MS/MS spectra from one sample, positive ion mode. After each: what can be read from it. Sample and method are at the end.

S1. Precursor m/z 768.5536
629.5500 / 1798 [C41H73O4+],
628.5397 / 2056,
627.5342 / 4502 [C41H71O4+],
625.5261 / 1398,
624.5047 / 1182,
342.3061 / 915,
341.3028 / 1830,
185.0725 / 894,
184.0739 / 10000,
164.0072 / 945
Which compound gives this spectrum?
Composition C43H79NO8P+; not identified further. (p = 1.00). Retention time: 11.2 min.

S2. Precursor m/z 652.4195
633.6307 / 1520,
632.6289 / 1904,
602.6089 / 1632,
468.4179 / 3328,
467.4107 / 3760 [C29H55O4+],
339.2981 / 1296,
282.2782 / 1456 [C18H36NO+],
280.2613 / 1600,
265.2747 / 2944,
264.2683 / 10000 [C18H34N+]
Which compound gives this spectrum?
Level 3: PS 26:0 | C32H62NO10P | [M+H]+. Retention time: 9.6 min.

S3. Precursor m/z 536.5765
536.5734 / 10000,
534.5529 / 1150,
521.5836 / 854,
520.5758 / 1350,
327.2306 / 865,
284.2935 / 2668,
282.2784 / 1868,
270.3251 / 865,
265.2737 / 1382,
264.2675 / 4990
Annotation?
Not annotated. Retention time: 12.5 min.

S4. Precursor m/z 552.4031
550.6300 / 1660,
492.5441 / 734,
413.3856 / 1097,
412.3850 / 3179,
411.3809 / 10000,
380.3874 / 2042 [C25H50NO+],
311.2935 / 1580 [C20H39O2+],
288.2889 / 966 [C17H38NO2+],
270.2747 / 1680,
95.0843 / 734
What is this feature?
lysophosphatidylethanolamine; LPE 23:0; C28H58NO7P; [M+H]+. The spectrum gives chain length, not branching or attachment site. Retention time: 9.4 min.

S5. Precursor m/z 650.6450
648.7090 / 1405,
647.6292 / 1910,
633.6371 / 2303,
632.6323 / 3577 [C42H82NO2+],
615.6326 / 1891,
337.2744 / 3464 [C21H37O3+],
282.2784 / 2883 [C18H36NO+],
265.2711 / 3333,
264.2694 / 10000 [C18H34N+],
211.0915 / 1329
What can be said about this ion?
ceramide; Cer 18:1;O2/24:0; C42H83NO3; [M+H]+. Retention time: 10.0 min.

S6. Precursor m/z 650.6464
648.5357 / 538,
647.4172 / 826,
632.6361 / 735 [C42H82NO2+],
614.6157 / 546,
282.2799 / 2539 [C18H36NO+],
278.2921 / 531,
266.2707 / 849,
265.2704 / 1069,
264.2686 / 10000 [C18H34N+],
252.2647 / 1842
Best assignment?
Lipid: Cer 18:1;O2/24:0 (C42H83NO3, [M+H]+). Retention time: 12.7 min.

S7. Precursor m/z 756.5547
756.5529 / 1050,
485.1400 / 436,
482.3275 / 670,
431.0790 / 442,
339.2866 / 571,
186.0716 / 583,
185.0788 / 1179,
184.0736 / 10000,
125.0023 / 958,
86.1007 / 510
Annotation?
Lipid: PC 34:3 (C42H78NO8P, [M+H]+). Retention time: 7.4 min.

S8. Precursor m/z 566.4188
564.6101 / 3779,
426.4069 / 3779,
425.3991 / 10000 [C27H53O3+],
340.2132 / 1964,
270.2821 / 3958,
265.2728 / 2233,
262.2492 / 3779,
175.1216 / 1875,
169.0915 / 2262,
113.0952 / 2024
Best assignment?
Fragments are those of a lysophosphatidylethanolamine. Mass fits LPE 24:0, C29H60NO7P, as [M+H]+. Retention time: 9.7 min.

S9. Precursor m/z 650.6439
648.6010 / 1677,
647.6262 / 1802,
632.6250 / 1414,
509.4472 / 2050,
325.2820 / 1227,
292.3040 / 2625,
283.2817 / 1631,
282.2777 / 1444,
265.2711 / 1428,
264.2677 / 10000 [C18H34N+]
What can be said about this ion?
Cer 18:1;O2/24:0, C42H83NO3, [M+H]+; ceramide by its class-specific fragments. Retention time: 12.0 min.

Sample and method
Organism or sample type: Homo sapiens sputum microbiota with fermented food microbes
MS platform: maXis
Treatment: co-culture with fermented food FF13
Material: cystic fibrosis sputum
Dataset: CF Sputum vs. Food
